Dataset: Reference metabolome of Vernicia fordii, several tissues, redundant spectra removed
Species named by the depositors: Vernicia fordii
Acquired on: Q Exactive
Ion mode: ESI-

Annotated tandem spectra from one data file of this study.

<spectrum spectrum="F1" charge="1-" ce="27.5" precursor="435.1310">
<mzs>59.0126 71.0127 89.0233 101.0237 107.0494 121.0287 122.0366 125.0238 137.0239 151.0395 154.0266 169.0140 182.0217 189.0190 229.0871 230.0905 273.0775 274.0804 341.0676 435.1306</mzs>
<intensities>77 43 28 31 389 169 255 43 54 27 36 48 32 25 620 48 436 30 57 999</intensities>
<label>"" "" "" "C4H5O3-" "C7H7O-" "C7H5O2-" "C7H6O2-•" "C6H5O3-" "C7H5O3-" "C8H7O3-" "" "C7H5O5-" "" "" "C14H13O3-" "" "C15H13O5- (C6H10O5 lost)" "" "C18H13O7- (C3H10O3 lost)" "C21H23O10- precursor"</label>
</spectrum>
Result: C21H23O10-; most likely C21H24O10 as [M-H]-. No structure assigned. Likely class: Stilbenes. Confidence 0.99.
Candidates for C21H24O10 [M-H]-, with the chance of each: O=C(O)c1c(O)cccc1CCc1ccc(O)c(OC2OC(CO)C(O)C(O)C2O)c1 (0.20); not listed (0.80)

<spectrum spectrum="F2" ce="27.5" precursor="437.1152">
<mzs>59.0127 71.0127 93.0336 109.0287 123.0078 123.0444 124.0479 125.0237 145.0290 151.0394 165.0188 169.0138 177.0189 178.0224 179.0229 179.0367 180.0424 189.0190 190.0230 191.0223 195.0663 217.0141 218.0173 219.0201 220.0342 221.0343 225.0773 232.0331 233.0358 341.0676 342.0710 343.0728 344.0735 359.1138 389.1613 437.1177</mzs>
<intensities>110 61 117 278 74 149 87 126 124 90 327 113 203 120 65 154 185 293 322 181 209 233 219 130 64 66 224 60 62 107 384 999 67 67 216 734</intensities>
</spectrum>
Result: No annotation.

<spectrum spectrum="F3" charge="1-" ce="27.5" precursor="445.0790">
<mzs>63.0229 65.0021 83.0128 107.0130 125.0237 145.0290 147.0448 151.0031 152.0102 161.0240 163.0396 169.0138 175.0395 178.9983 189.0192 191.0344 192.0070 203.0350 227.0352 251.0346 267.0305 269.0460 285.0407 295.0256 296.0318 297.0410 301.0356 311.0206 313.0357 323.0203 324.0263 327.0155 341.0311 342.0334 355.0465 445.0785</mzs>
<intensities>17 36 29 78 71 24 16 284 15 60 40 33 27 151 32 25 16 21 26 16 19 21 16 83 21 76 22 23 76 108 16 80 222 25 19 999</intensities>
<label>"" "" "" "" "C6H5O3-" "C9H5O2-" "C9H7O2-" "" "" "C9H5O3-" "C9H7O3-" "C7H5O5-" "C10H7O3-" "" "" "C10H7O4-" "" "C11H7O4-" "C13H7O4-" "" "" "C15H9O5- (C6H8O6 lost)" "C15H9O6- (C6H8O5 lost)" "" "" "C16H9O6- (C5H8O5 lost)" "C15H9O7- (C6H8O4 lost)" "" "C16H9O7- (C5H8O4 lost)" "" "" "" "C17H9O8- (C4H8O3 lost)" "" "C18H11O8- (C3H6O3 lost)" "C21H17O11- precursor"</label>
</spectrum>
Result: C21H17O11-; most likely C21H18O11 as [M-H]-. No structure assigned. Confidence 1.00.

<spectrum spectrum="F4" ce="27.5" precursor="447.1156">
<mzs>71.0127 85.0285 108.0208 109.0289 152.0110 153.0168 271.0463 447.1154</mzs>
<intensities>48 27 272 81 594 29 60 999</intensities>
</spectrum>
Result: Not annotated.

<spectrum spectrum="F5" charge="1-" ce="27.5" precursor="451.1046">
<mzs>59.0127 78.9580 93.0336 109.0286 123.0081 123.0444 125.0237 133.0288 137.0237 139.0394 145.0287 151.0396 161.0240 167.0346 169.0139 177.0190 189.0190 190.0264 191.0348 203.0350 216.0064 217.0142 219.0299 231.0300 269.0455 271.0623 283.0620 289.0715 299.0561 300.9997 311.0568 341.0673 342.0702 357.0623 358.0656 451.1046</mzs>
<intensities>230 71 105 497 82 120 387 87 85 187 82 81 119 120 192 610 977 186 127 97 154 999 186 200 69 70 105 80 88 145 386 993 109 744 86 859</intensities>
<label>"" "" "" "C6H5O2-" "" "C7H7O2-" "C6H5O3-" "C8H5O2-" "C7H5O3-" "C7H7O3-" "C9H5O2-" "C8H7O3-" "C9H5O3-" "C8H7O4-" "C7H5O5-" "C9H5O4-" "" "C10H6O4-•" "C10H7O4-" "C11H7O4-" "" "" "C11H7O5-" "C12H7O5-" "C15H9O5- (C9H10O4 lost)" "C15H11O5- (C9H8O4 lost)" "C16H11O5- (C8H8O4 lost)" "C15H13O6- (C9H6O3 lost)" "C16H11O6- (C8H8O3 lost)" "" "C17H11O6- (C7H8O3 lost)" "C18H13O7- (C6H6O2 lost)" "" "C18H13O8- (C6H6O lost)" "" "C24H19O9- precursor"</label>
</spectrum>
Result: C24H19O9-; most likely C24H20O9 as [M-H]-. No structure assigned. Likely class: Flavonoids. Confidence 0.99.
Candidates for C24H20O9 [M-H]-, with the chance of each: Cinchonain-Ib, O=C1CC(c2ccc(O)c(O)c2)c2c(cc(O)c3c2OC(c2ccc(O)c(O)c2)C(O)C3)O1 (0.06); O=C1CC(c2ccc(O)cc2)c2c(cc(O)c3c2OC(c2cc(O)c(O)c(O)c2)C(O)C3)O1 (in silico) (0.05); O=C1CC(c2ccc(O)cc2)c2c(O)cc3c(c2O1)CC(O)C(c1cc(O)c(O)c(O)c1)O3 (in silico) (0.03); not listed (0.86)

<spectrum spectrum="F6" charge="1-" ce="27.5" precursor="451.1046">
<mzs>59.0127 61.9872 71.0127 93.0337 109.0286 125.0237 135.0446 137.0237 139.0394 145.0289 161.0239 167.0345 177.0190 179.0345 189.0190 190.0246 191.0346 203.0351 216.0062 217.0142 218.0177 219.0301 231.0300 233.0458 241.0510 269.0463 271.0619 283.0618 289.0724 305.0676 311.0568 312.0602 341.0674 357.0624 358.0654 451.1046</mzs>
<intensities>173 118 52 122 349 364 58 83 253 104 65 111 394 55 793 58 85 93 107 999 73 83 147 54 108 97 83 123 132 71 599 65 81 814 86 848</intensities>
<label>"" "" "" "" "C6H5O2-" "C6H5O3-" "C8H7O2-" "C7H5O3-" "C7H7O3-" "C9H5O2-" "C9H5O3-" "C8H7O4-" "C9H5O4-" "C9H7O4-" "" "" "C10H7O4-" "C11H7O4-" "" "" "" "C11H7O5-" "C12H7O5-" "C12H9O5-" "C14H9O4-" "C15H9O5- (C9H10O4 lost)" "C15H11O5- (C9H8O4 lost)" "C16H11O5- (C8H8O4 lost)" "C15H13O6- (C9H6O3 lost)" "C15H13O7- (C9H6O2 lost)" "C17H11O6- (C7H8O3 lost)" "" "C18H13O7- (C6H6O2 lost)" "C18H13O8- (C6H6O lost)" "" "C24H19O9- precursor"</label>
</spectrum>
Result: The ion is C24H19O9-. Likely class: Flavonoids. Confidence 0.99.

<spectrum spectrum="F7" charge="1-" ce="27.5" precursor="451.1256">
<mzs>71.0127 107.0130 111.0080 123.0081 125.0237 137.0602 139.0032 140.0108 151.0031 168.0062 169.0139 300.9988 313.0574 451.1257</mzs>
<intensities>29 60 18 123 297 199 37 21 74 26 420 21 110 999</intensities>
<label>"" "" "C5H3O3-" "" "C6H5O3-" "C8H9O2-" "" "" "" "" "C7H5O5-" "" "C13H13O9- (C8H10O2 lost)" "C21H23O11- precursor"</label>
</spectrum>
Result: The ion is C21H23O11-. Confidence 1.00.

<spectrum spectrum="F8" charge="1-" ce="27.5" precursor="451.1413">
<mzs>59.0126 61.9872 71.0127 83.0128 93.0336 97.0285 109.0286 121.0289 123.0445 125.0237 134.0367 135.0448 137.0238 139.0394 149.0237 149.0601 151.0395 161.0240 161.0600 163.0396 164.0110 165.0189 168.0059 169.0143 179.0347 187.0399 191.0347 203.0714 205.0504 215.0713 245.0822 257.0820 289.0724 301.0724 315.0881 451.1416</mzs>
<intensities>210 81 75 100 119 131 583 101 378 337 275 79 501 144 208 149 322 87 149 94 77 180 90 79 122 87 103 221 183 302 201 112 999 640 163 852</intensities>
<label>"" "" "" "" "" "" "" "C7H5O2-" "C7H7O2-" "C6H5O3-" "C8H6O2-•" "C8H7O2-" "C7H5O3-" "C7H7O3-" "C8H5O3-" "C9H9O2-" "C8H7O3-" "C9H5O3-" "C10H9O2-" "C9H7O3-" "" "C8H5O4-" "" "C7H5O5-" "C9H7O4-" "C11H7O3-" "C10H7O4-" "C12H11O3-" "C11H9O4-" "C13H11O3-" "C14H13O4-" "C15H13O4- (C10H10O4 lost)" "C15H13O6- (C10H10O2 lost)" "C16H13O6- (C9H10O2 lost)" "C17H15O6- (C8H8O2 lost)" "C25H23O8- precursor"</label>
</spectrum>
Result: C25H23O8-; most likely C25H24O8 as [M-H]-. No structure assigned. Likely class: Flavonoids. Confidence 0.99.

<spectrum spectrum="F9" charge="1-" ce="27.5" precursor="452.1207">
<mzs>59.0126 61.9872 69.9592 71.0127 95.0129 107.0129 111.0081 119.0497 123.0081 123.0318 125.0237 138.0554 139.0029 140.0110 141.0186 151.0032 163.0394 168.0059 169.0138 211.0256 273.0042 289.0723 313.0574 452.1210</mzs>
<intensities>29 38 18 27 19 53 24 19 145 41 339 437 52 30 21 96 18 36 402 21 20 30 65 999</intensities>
<label>"" "" "" "" "" "" "C5H3O3-" "C8H7O-" "" "" "C6H5O3-" "C7H8NO2-" "" "" "C6H5O4-" "" "C9H7O3-" "" "C7H5O5-" "C9H7O6-" "" "C15H13O6- (C5H9NO5 lost)" "C13H13O9- (C7H9NO2 lost)" "C20H22NO11- precursor"</label>
</spectrum>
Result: C20H22NO11-; most likely C20H23NO11 as [M-H]-. No structure assigned. Likely class: Organooxygen compounds. Confidence 0.97.

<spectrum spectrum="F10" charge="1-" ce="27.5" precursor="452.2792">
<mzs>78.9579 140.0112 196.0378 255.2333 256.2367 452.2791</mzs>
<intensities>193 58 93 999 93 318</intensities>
<label>"" "C2H7NO4P-" "C5H11NO5P-" "C16H31O2- (C5H12NO5P lost)" "" "C21H43NO7P- precursor"</label>
</spectrum>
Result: Lipid: LPE 16:0 (C21H44NO7P, [M-H]-).

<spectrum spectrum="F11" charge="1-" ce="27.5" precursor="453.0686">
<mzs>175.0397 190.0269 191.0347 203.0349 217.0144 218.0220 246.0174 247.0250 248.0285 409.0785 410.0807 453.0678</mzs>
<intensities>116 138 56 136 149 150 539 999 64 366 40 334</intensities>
<label>"C10H7O3-" "C10H6O4-•" "C10H7O4-" "C11H7O4-" "" "C11H6O5-•" "" "C12H7O6-" "" "C18H17O11- (CO2 lost)" "" "C19H17O13- precursor"</label>
</spectrum>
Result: C19H17O13-; most likely C19H18O13 as [M-H]-. No structure assigned. Confidence 0.96.

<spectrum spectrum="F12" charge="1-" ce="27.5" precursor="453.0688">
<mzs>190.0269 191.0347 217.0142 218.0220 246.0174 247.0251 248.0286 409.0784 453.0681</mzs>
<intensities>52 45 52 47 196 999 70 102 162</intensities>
<label>"" "C10H7O4-" "" "" "" "C12H7O6-" "" "C18H17O11- (CO2 lost)" "C19H17O13- precursor"</label>
</spectrum>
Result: C19H17O13-; most likely C19H18O13 as [M-H]-. No structure assigned. Confidence 0.95.
